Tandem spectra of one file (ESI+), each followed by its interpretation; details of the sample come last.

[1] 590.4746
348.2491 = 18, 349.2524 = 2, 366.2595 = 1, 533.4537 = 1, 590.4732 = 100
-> C34H65NNaO5+; most likely C34H65NO5 as [M+Na]+. No structure assigned. Retention 13.5 min.
Annotated peaks: 590.4732 C34H65NNaO5+ (precursor) | 533.4537 C34H61O4+ (loss of H4NNaO) | 366.2595 C19H37NNaO4+ | 348.2491 C19H35NNaO3+
Possible structures for C34H65NO5 [M+Na]+ (probability): CC(C)CCCCCCCCCCCC(=O)OC(CCCCCCCCCCCC(C)C)CC(=O)NCC(=O)O (0.49) | NAGly 15:0/17:0, CCCCCCCCCCCCCCC(=O)OC(CCCCCCCC)CCCCCCCC(=O)NCC(=O)O (0.16) | CCCCCCCCCCCCCCC(CC(=O)NCC(=O)O)OC(=O)CCCCCCCCCCCC(C)C (0.05) | something else (0.30)

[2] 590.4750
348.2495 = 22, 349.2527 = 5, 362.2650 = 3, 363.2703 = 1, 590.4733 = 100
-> C34H65NNaO5+; most likely C34H65NO5 as [M+Na]+. No structure assigned. Retention 13.7 min.
Annotated peaks: 590.4733 C34H65NNaO5+ (precursor) | 362.2650 C20H37NNaO3+ | 348.2495 C19H35NNaO3+
Possible structures for C34H65NO5 [M+Na]+ (probability): CC(C)CCCCCCCCCCCC(=O)OC(CCCCCCCCCCCC(C)C)CC(=O)NCC(=O)O (0.30) | NAGly 15:0/17:0, CCCCCCCCCCCCCCC(=O)OC(CCCCCCCC)CCCCCCCC(=O)NCC(=O)O (0.19) | CCCCCCCCCCCCCCC(CC(=O)NCC(=O)O)OC(=O)CCCCCCCCCCCC(C)C (0.06) | something else (0.45)

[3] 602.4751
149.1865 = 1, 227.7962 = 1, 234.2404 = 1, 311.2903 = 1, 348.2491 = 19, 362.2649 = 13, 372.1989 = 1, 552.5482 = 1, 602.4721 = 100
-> C35H65NNaO5+; most likely C35H65NO5 as [M+Na]+. No structure assigned. Retention 13.8 min.
Annotated peaks: 602.4721 C35H65NNaO5+ (precursor) | 362.2649 C20H37NNaO3+ | 348.2491 C19H35NNaO3+
Possible structures for C35H65NO5 [M+Na]+ (probability): 2-[9-[(Z)-hexadec-9-enoyl]oxyheptadecanoylamino]acetic acid, CCCCCCC=CCCCCCCCC(=O)OC(CCCCCCCC)CCCCCCCC(=O)NCC(=O)O (0.18) | COC(=O)CNC(=O)CC(CCCCCCCCCCCC(C)C)OC(=O)CCC=CCCCCCCCC(C)C (0.10) | 2-[9-[(Z)-pentadec-9-enoyl]oxyoctadecanoylamino]acetic acid, CCCCCC=CCCCCCCCC(=O)OC(CCCCCCCCC)CCCCCCCC(=O)NCC(=O)O (0.04) | CC(C)CCCCCCCC=CCCC(=O)OC(CCCCCCCCCCCCC(C)C)CC(=O)NCC(=O)O (in silico) (0.03) | something else (0.65)

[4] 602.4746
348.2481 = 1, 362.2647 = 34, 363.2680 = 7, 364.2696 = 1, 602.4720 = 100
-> C35H65NNaO5+; most likely C35H65NO5 as [M+Na]+. No structure assigned. Retention 13.6 min.
Annotated peaks: 602.4720 C35H65NNaO5+ (precursor) | 362.2647 C20H37NNaO3+
Possible structures for C35H65NO5 [M+Na]+ (probability): COC(=O)CNC(=O)CC(CCCCCCCCCCCC(C)C)OC(=O)CCC=CCCCCCCCC(C)C (0.13) | 2-[9-[(Z)-pentadec-9-enoyl]oxyoctadecanoylamino]acetic acid, CCCCCC=CCCCCCCCC(=O)OC(CCCCCCCCC)CCCCCCCC(=O)NCC(=O)O (0.12) | CC(C)CCCCCCCC=CCCC(=O)OC(CCCCCCCCCCCCC(C)C)CC(=O)NCC(=O)O (in silico) (0.07) | something else (0.68)

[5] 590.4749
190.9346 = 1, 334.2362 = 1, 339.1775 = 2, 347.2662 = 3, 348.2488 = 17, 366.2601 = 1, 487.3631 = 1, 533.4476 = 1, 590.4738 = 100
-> C34H65NNaO5+; most likely C34H65NO5 as [M+Na]+. No structure assigned. Retention 13.5 min.
Annotated peaks: 590.4738 C34H65NNaO5+ (precursor) | 366.2601 C19H37NNaO4+ | 348.2488 C19H35NNaO3+
Possible structures for C34H65NO5 [M+Na]+ (probability): CC(C)CCCCCCCCCCCC(=O)OC(CCCCCCCCCCCC(C)C)CC(=O)NCC(=O)O (0.49) | NAGly 15:0/17:0, CCCCCCCCCCCCCCC(=O)OC(CCCCCCCC)CCCCCCCC(=O)NCC(=O)O (0.16) | CCCCCCCCCCCCCCC(CC(=O)NCC(=O)O)OC(=O)CCCCCCCCCCCC(C)C (0.05) | something else (0.30)

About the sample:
Source given for the study: environmental samples
Instrument: LTQ Orbitrap Elite
Site: Imperial Beach
Material: seawater or river water
Extract: PPL solid-phase extraction
Setting: pier ocean water
Latitude and longitude as deposited: 32.58 N, 117.14 W
Method: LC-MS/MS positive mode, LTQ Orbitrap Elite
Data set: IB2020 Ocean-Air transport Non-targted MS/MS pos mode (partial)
